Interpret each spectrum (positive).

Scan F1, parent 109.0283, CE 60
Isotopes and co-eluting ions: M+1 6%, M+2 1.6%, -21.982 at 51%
109.0286 (Intensität 44) C6H5O2+ precursor
81.0336 (Intensität 100) C5H5O+ loss of CO
67.0543 (Intensität 5)
55.0181 (Intensität 10) C3H3O+ loss of C3H2O
53.0389 (Intensität 36) C4H5+ loss of C2O2
Annotation: Ion formula C6H5O2+; adduct and structure open. It comes off at 40 s.

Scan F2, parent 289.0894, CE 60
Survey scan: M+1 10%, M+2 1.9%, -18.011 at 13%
289.0901 (Intensität 100) C10H18NaO8+ precursor
242.9849 (Intensität 4)
203.0526 (Intensität 9) C6H12NaO6+ loss of C4H6O2
194.9631 (Intensität 4)
185.0425 (Intensität 7) C6H10NaO5+ loss of C4H8O3
182.9633 (Intensität 2)
130.9821 (Intensität 3)
127.0372 (Intensität 23) C4H8NaO3+ loss of C6H10O5
124.9576 (Intensität 5)
116.9660 (Intensität 3)
109.0285 (Intensität 5) C6H5O2+ loss of C4H13NaO6
99.0443 (Intensität 5) C5H7O2+ loss of C5H11NaO6
97.0287 (Intensität 10) C5H5O2+ loss of C5H13NaO6
85.0284 (Intensität 8) C4H5O2+
81.0337 (Intensität 12) C5H5O+
69.0336 (Intensität 16) C4H5O+
57.0335 (Intensität 4) C3H5O+
53.0387 (Intensität 2) C4H5+
Annotation: C10H18NaO8+; most likely C10H18O8 as [M+Na]+. No structure assigned. It comes off at 49 s.

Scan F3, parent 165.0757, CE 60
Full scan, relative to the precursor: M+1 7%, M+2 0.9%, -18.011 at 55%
147.0654 (Intensität 5) C6H11O4+ loss of H2O
129.0548 (Intensität 12) C6H9O3+ loss of 2 H2O
111.0442 (Intensität 16) C6H7O2+ loss of 3 H2O
103.0390 (Intensität 9) C4H7O3+ loss of C2H6O2
99.0441 (Intensität 6) C5H7O2+ loss of CH6O3
87.0441 (Intensität 5) C4H7O2+ loss of C2H6O3
85.0285 (Intensität 42) C4H5O2+ loss of C2H8O3
83.0492 (Intensität 35) C5H7O+ loss of CH6O4
81.0336 (Intensität 9) C5H5O+ loss of CH8O4
73.0285 (Intensität 8) C3H5O2+ loss of C3H8O3
71.0492 (Intensität 8) C4H7O+ loss of C2H6O4
69.0336 (Intensität 100) C4H5O+ loss of C2H8O4
61.0285 (Intensität 13) C2H5O2+ loss of C4H8O3
57.0337 (Intensität 21) C3H5O+ loss of C3H8O4
55.0545 (Intensität 9) C4H7+ loss of C2H6O5
55.0181 (Intensität 5) C3H3O+ loss of C3H10O4
Annotation: Ion formula C6H13O5+; adduct and structure open. Class: Organooxygen compounds. It comes off at 46 s.

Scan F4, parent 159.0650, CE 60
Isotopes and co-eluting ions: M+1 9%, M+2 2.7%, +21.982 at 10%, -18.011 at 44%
159.0653 (Intensität 36) C7H11O4+ precursor
144.9976 (Intensität 31)
141.0183 (Intensität 54)
130.9821 (Intensität 61)
127.0392 (Intensität 40) C6H7O3+ loss of CH4O
116.9662 (Intensität 31)
113.0234 (Intensität 38) C5H5O3+ loss of C2H6O
99.0442 (Intensität 84) C5H7O2+ loss of C2H4O2
97.0285 (Intensität 55) C5H5O2+ loss of C2H6O2
96.9628 (Intensität 30)
87.0442 (Intensität 33) C4H7O2+ loss of C3H4O2
85.0285 (Intensität 67) C4H5O2+ loss of C3H6O2
81.0336 (Intensität 53) C5H5O+ loss of C2H6O3
71.0492 (Intensität 54) C4H7O+ loss of C3H4O3
69.0336 (Intensität 100) C4H5O+ loss of C3H6O3
59.0493 (Intensität 46) C3H7O+ loss of C4H4O3
57.0337 (Intensität 23) C3H5O+ loss of C4H6O3
55.0181 (Intensität 42) C3H3O+ loss of C4H8O3
Annotation: Ion formula C7H11O4+; adduct and structure open. It comes off at 42 s.

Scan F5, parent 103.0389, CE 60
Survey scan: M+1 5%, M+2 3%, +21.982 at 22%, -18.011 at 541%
103.0391 (Intensität 100) C4H7O3+ precursor
85.0285 (Intensität 83) C4H5O2+ loss of H2O
84.9598 (Intensität 20)
75.0441 (Intensität 4) C3H7O2+ loss of CO
73.0284 (Intensität 6) C3H5O2+ loss of CH2O
71.0128 (Intensität 7) C3H3O2+ loss of CH4O
61.0285 (Intensität 5) C2H5O2+ loss of C2H2O
57.0337 (Intensität 36) C3H5O+ loss of CH2O2
56.9650 (Intensität 10)
Annotation: C4H7O3+; most likely C4H6O3 as [M+H]+. No structure assigned. It comes off at 41 s.
Possible structures for C4H6O3 [M+H]+ (probability): Acetoacetic acid, CC(=O)CC(=O)O, p=0.09; O=C1CC(O)CO1, p=0.06; 3,4-dihydroxybut-3-en-2-one, CC(=O)C(O)=CO, p=0.05; not listed, p=0.80

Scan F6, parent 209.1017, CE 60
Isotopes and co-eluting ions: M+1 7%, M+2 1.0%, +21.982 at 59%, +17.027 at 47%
165.0758 (Intensität 6) C6H13O5+ loss of C2H4O
147.0654 (Intensität 10) C6H11O4+ loss of C2H6O2
129.0547 (Intensität 29) C6H9O3+ loss of C2H8O3
111.0442 (Intensität 18) C6H7O2+ loss of C2H10O4
103.0391 (Intensität 9) C4H7O3+ loss of C4H10O3
99.0442 (Intensität 6) C5H7O2+ loss of C3H10O4
87.0441 (Intensität 8) C4H7O2+ loss of C4H10O4
85.0285 (Intensität 36) C4H5O2+ loss of C4H12O4
83.0492 (Intensität 35) C5H7O+ loss of C3H10O5
81.0336 (Intensität 6) C5H5O+ loss of C3H12O5
73.0285 (Intensität 6) C3H5O2+ loss of C5H12O4
71.0492 (Intensität 6) C4H7O+ loss of C4H10O5
69.0336 (Intensität 100) C4H5O+ loss of C4H12O5
61.0285 (Intensität 10) C2H5O2+ loss of C6H12O4
57.0337 (Intensität 13) C3H5O+ loss of C5H12O5
55.0545 (Intensität 8) C4H7+ loss of C4H10O6
Annotation: C8H17O6+; most likely C8H16O6 as [M+H]+. No structure assigned. It comes off at 33 s.
Possible structures (probability): 6-ethenoxyhexane-1,2,3,4,5-pentol, C=COCC(O)C(O)C(O)C(O)CO as [M+H]+, p=0.42; 6-(1-hydroxyethoxy)hexane-1,2,3,4,5-pentol, CC(O)OCC(O)C(O)C(O)C(O)CO as [M+H-H2O]+, p=0.09; CC1OCC(O)C(C(O)C(O)CO)O1 as [M+H]+, p=0.08; not listed, p=0.41

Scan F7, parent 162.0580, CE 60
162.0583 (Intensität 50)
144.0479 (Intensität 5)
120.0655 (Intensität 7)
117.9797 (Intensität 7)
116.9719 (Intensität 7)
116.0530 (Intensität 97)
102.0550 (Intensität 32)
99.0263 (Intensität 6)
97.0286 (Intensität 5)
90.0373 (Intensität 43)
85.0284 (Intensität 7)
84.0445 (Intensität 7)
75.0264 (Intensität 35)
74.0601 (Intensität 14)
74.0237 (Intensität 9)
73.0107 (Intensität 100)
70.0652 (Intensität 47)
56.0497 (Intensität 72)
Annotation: Unassigned. It comes off at 37 s.

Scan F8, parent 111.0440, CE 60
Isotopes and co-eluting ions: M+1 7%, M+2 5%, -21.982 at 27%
111.0442 (Intensität 100) C6H7O2+ precursor
97.0077 (Intensität 15)
96.0206 (Intensität 15) C5H4O2+•
95.0129 (Intensität 22) C5H3O2+ loss of CH4
93.0336 (Intensität 3) C6H5O+ loss of H2O
83.0492 (Intensität 71) C5H7O+ loss of CO
81.0335 (Intensität 4) C5H5O+ loss of CH2O
78.9974 (Intensität 6)
69.0698 (Intensität 4)
69.0336 (Intensität 24) C4H5O+ loss of C2H2O
68.9971 (Intensität 7) C3HO2+ loss of C3H6
68.0257 (Intensität 9)
67.0542 (Intensität 5) C5H7+ loss of CO2
65.0387 (Intensität 16) C5H5+ loss of CH2O2
60.9865 (Intensität 3)
55.0545 (Intensität 51) C4H7+ loss of C2O2
55.0181 (Intensität 14) C3H3O+ loss of C3H4O
53.0388 (Intensität 5) C4H5+ loss of C2H2O2
Annotation: Ion formula C6H7O2+; adduct and structure open. It comes off at 48 s.

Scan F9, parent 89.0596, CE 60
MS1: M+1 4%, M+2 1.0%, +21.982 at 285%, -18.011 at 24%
89.0598 (Intensität 66) C4H9O2+ precursor
75.0442 (Intensität 11) C3H7O2+ loss of CH2
72.0809 (Intensität 11)
72.0444 (Intensität 40)
71.0492 (Intensität 100) C4H7O+ loss of H2O
71.0128 (Intensität 39)
61.0285 (Intensität 28) C2H5O2+ loss of C2H4
59.0492 (Intensität 14) C3H7O+ loss of CH2O
57.0337 (Intensität 32) C3H5O+ loss of CH4O
55.0181 (Intensität 5) C3H3O+ loss of CH6O
53.0389 (Intensität 21) C4H5+ loss of 2 H2O
53.0025 (Intensität 16)
Annotation: C4H9O2+; most likely C4H8O2 as [M+H]+. No structure assigned. It comes off at 42 s.
Possible structures for C4H8O2 [M+H]+ (probability): isobutanoate, CC(C)C(=O)O, p=0.35; 2-hydroxy-2-methylpropanal, CC(C)(O)C=O, p=0.06; 1-Hydroxybutan-2-one, CCC(=O)CO, p=0.05; but-2-ene-1,4-diol, OCC=CCO, p=0.04; 1,4-Dioxane, C1COCCO1, p=0.03; not listed, p=0.47

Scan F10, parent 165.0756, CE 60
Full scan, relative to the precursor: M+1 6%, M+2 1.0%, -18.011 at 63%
147.0654 (Intensität 6) C6H11O4+ loss of H2O
129.0548 (Intensität 12) C6H9O3+ loss of 2 H2O
111.0442 (Intensität 17) C6H7O2+ loss of 3 H2O
103.0391 (Intensität 9) C4H7O3+ loss of C2H6O2
99.0441 (Intensität 8) C5H7O2+ loss of CH6O3
85.0285 (Intensität 38) C4H5O2+ loss of C2H8O3
83.0492 (Intensität 36) C5H7O+ loss of CH6O4
81.0336 (Intensität 10) C5H5O+ loss of CH8O4
73.0285 (Intensität 9) C3H5O2+ loss of C3H8O3
71.0492 (Intensität 6) C4H7O+ loss of C2H6O4
69.0336 (Intensität 100) C4H5O+ loss of C2H8O4
61.0285 (Intensität 15) C2H5O2+ loss of C4H8O3
57.0337 (Intensität 23) C3H5O+ loss of C3H8O4
55.0545 (Intensität 8) C4H7+ loss of C2H6O5
55.0181 (Intensität 6) C3H3O+ loss of C3H10O4
Annotation: Ion formula C6H13O5+; adduct and structure open. Class: Organooxygen compounds. It comes off at 38 s.

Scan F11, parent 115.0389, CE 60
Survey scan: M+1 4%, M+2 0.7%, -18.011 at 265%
115.0391 (Intensität 64) C5H7O3+ precursor
97.0285 (Intensität 48) C5H5O2+ loss of H2O
87.0442 (Intensität 15) C4H7O2+ loss of CO
87.0078 (Intensität 58) C3H3O3+ loss of C2H4
85.0285 (Intensität 29) C4H5O2+ loss of CH2O
73.0286 (Intensität 6) C3H5O2+ loss of C2H2O
71.0128 (Intensität 20) C3H3O2+ loss of C2H4O
69.0700 (Intensität 6)
69.0336 (Intensität 100) C4H5O+ loss of CH2O2
68.9972 (Intensität 4) C3HO2+ loss of C2H6O
59.0493 (Intensität 10) C3H7O+ loss of C2O2
57.0336 (Intensität 8) C3H5O+ loss of C2H2O2
55.0181 (Intensität 20) C3H3O+ loss of C2H4O2
Annotation: C5H7O3+; most likely C5H6O3 as [M+H]+. No structure assigned. It comes off at 41 s.
Possible structures for C5H6O3 [M+H]+ (probability): CC1=C(O)C(=O)CO1, p=0.20; 3,4-dihydrodioxepin-5-one, O=C1C=COOCC1, p=0.10; 2H-pyran-4,5-diol, OC1=CCOC=C1O, p=0.05; 2,7-dioxabicyclo[4.1.0]heptan-5-one, O=C1CCOC2OC12, p=0.05; not listed, p=0.60

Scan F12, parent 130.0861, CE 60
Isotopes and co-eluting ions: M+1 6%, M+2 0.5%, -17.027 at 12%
130.0864 (Intensität 15) C6H12NO2+ precursor
84.0809 (Intensität 100) C5H10N+ loss of CH2O2
84.0445 (Intensität 12) C4H6NO+ loss of C2H6O
Annotation: Level 2: Pipecolic acid | C6H11NO2 | [M+H]+ | O=C(O)C1CCCCN1 Ambiguous: cycloleucine (NC1(C(=O)O)CCCC1) fits too. (Organic acids and derivatives > Carboxylic acids and derivatives). It comes off at 39 s.

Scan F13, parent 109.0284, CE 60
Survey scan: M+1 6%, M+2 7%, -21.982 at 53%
109.0286 (Intensität 45) C6H5O2+ precursor
81.0336 (Intensität 100) C5H5O+ loss of CO
67.0543 (Intensität 7)
55.0181 (Intensität 9) C3H3O+ loss of C3H2O
53.0389 (Intensität 32) C4H5+ loss of C2O2
Annotation: Ion formula C6H5O2+; adduct and structure open. It comes off at 49 s.

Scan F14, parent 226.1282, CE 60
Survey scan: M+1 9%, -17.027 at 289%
165.0761 (Intensität 30) C6H13O5+ loss of C2H7NO
147.0654 (Intensität 24) C6H11O4+ loss of C2H9NO2
129.0547 (Intensität 49) C6H9O3+ loss of C2H11NO3
111.0441 (Intensität 18) C6H7O2+ loss of C2H13NO4
103.0391 (Intensität 11) C4H7O3+ loss of C4H13NO3
97.0288 (Intensität 9) C5H5O2+ loss of C3H15NO4
87.0442 (Intensität 10) C4H7O2+ loss of C4H13NO4
85.0285 (Intensität 41) C4H5O2+ loss of C4H15NO4
83.0492 (Intensität 38) C5H7O+ loss of C3H13NO5
81.0336 (Intensität 9) C5H5O+ loss of C3H15NO5
73.0284 (Intensität 8) C3H5O2+ loss of C5H15NO4
71.0493 (Intensität 8) C4H7O+ loss of C4H13NO5
71.0128 (Intensität 10) C3H3O2+ loss of C5H17NO4
69.0336 (Intensität 100) C4H5O+ loss of C4H15NO5
61.0285 (Intensität 12) C2H5O2+ loss of C6H15NO4
57.0336 (Intensität 15) C3H5O+ loss of C5H15NO5
55.0545 (Intensität 12) C4H7+ loss of C4H13NO6
55.0180 (Intensität 7) C3H3O+ loss of C5H17NO5
Annotation: Ion formula C8H20NO6+; adduct and structure open. It comes off at 33 s.

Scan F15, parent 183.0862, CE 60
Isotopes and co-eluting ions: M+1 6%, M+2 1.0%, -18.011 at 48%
129.0547 (Intensität 17) C6H9O3+ loss of 3 H2O
111.0441 (Intensität 18) C6H7O2+ loss of H8O4
103.0391 (Intensität 5) C4H7O3+ loss of C2H8O3
99.0441 (Intensität 10) C5H7O2+ loss of CH8O4
87.0442 (Intensität 9) C4H7O2+ loss of C2H8O4
85.0285 (Intensität 27) C4H5O2+ loss of C2H10O4
83.0492 (Intensität 31) C5H7O+ loss of CH8O5
81.0335 (Intensität 10) C5H5O+ loss of CH10O5
73.0285 (Intensität 6) C3H5O2+ loss of C3H10O4
71.0492 (Intensität 5) C4H7O+ loss of C2H8O5
69.0336 (Intensität 100) C4H5O+ loss of C2H10O5
61.0285 (Intensität 16) C2H5O2+ loss of C4H10O4
57.0337 (Intensität 16) C3H5O+ loss of C3H10O5
55.0545 (Intensität 8) C4H7+ loss of C2H8O6
55.0181 (Intensität 5) C3H3O+ loss of C3H12O5
Annotation: Level 3: C6H14O6 | [M+H]+ | Mannitol or isomer | OCC(O)C(O)C(O)C(O)CO. (Organic oxygen compounds > Organooxygen compounds). It comes off at 39 s.

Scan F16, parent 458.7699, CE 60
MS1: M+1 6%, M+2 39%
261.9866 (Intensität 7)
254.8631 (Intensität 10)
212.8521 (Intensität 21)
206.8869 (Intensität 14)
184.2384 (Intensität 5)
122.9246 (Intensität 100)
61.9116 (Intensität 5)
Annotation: Unknown. It comes off at 28 s.

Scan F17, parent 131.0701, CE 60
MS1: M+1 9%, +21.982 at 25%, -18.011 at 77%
131.0706 (Intensität 12) C6H11O3+ precursor
113.0600 (Intensität 26) C6H9O2+ loss of H2O
113.0232 (Intensität 9)
103.0391 (Intensität 10) C4H7O3+ loss of C2H4
98.9843 (Intensität 42)
95.0494 (Intensität 6) C6H7O+ loss of 2 H2O
89.0598 (Intensität 10) C4H9O2+ loss of C2H2O
85.0649 (Intensität 15) C5H9O+ loss of CH2O2
85.0478 (Intensität 25)
85.0285 (Intensität 36) C4H5O2+ loss of C2H6O
84.0445 (Intensität 8)
71.0492 (Intensität 84) C4H7O+ loss of C2H4O2
69.0700 (Intensität 100) C5H9+ loss of CH2O3
69.0336 (Intensität 21) C4H5O+ loss of C2H6O2
67.0543 (Intensität 17) C5H7+ loss of CH2O2 + H2O
59.0494 (Intensität 8) C3H7O+ loss of C3H4O2
57.0337 (Intensität 14) C3H5O+ loss of C3H6O2
56.9649 (Intensität 6)
Annotation: C6H11O3+; most likely C6H10O3 as [M+H]+. No structure assigned. It comes off at 45 s.
Possible structures for C6H10O3 [M+H]+ (probability): Mevalolactone, CC1(O)CCOC(=O)C1, p=0.27; 3,4,5,6-Tetrahydro-4-hydroxy-6-methyl-2H-pyran-2-one, CC1CC(O)CC(=O)O1, p=0.14; 6-hydroxy-4-methyloxan-2-one, CC1CC(=O)OC(O)C1, p=0.05; 5-hydroxy-6-methyloxan-2-one, CC1OC(=O)CCC1O, p=0.03; not listed, p=0.51

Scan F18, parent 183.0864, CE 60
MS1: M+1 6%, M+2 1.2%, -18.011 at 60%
147.0653 (Intensität 4) C6H11O4+ loss of 2 H2O
129.0547 (Intensität 16) C6H9O3+ loss of 3 H2O
111.0442 (Intensität 19) C6H7O2+ loss of H8O4
103.0393 (Intensität 4) C4H7O3+ loss of C2H8O3
99.0441 (Intensität 10) C5H7O2+ loss of CH8O4
87.0442 (Intensität 9) C4H7O2+ loss of C2H8O4
85.0285 (Intensität 25) C4H5O2+ loss of C2H10O4
83.0492 (Intensität 30) C5H7O+ loss of CH8O5
81.0336 (Intensität 8) C5H5O+ loss of CH10O5
73.0285 (Intensität 6) C3H5O2+ loss of C3H10O4
71.0492 (Intensität 6) C4H7O+ loss of C2H8O5
69.0336 (Intensität 100) C4H5O+ loss of C2H10O5
61.0285 (Intensität 15) C2H5O2+ loss of C4H10O4
57.0337 (Intensität 16) C3H5O+ loss of C3H10O5
55.0545 (Intensität 7) C4H7+ loss of C2H8O6
55.0181 (Intensität 6) C3H3O+ loss of C3H12O5
Annotation: Level 3: C6H14O6 | [M+H]+ | Mannitol or isomer | OCC(O)C(O)C(O)C(O)CO. (Organic oxygen compounds / Organooxygen compounds). It comes off at 48 s.

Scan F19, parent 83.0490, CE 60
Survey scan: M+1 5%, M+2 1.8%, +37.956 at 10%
83.0492 (Intensität 100) C5H7O+ precursor
55.0545 (Intensität 29) C4H7+ loss of CO
55.0181 (Intensität 3) C3H3O+ loss of C2H4
53.0388 (Intensität 2) C4H5+ loss of CH2O
Annotation: Ion formula C5H7O+; adduct and structure open. It comes off at 48 s.

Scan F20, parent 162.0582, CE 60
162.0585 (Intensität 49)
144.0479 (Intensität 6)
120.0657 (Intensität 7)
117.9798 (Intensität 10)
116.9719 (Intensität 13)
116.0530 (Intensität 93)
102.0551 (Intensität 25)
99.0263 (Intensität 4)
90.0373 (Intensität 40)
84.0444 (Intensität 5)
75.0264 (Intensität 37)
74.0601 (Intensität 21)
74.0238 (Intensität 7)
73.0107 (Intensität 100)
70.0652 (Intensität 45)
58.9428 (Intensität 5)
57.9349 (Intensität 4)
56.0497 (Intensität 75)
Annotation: Unknown. It comes off at 46 s.

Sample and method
Species: Cormus domestica
Acquired on: Thermo Q Exactive Orbitrap
Sample metadata: time: T2 (ripening stage 2); material: fruit; method: positive mode, data-dependent top5 MS2; extract: ethanol:water 4:1; chromatography: Reversed phase; ACQUITY UPLC BEH C18 (100 x 2.1mm,1.7um)
Project: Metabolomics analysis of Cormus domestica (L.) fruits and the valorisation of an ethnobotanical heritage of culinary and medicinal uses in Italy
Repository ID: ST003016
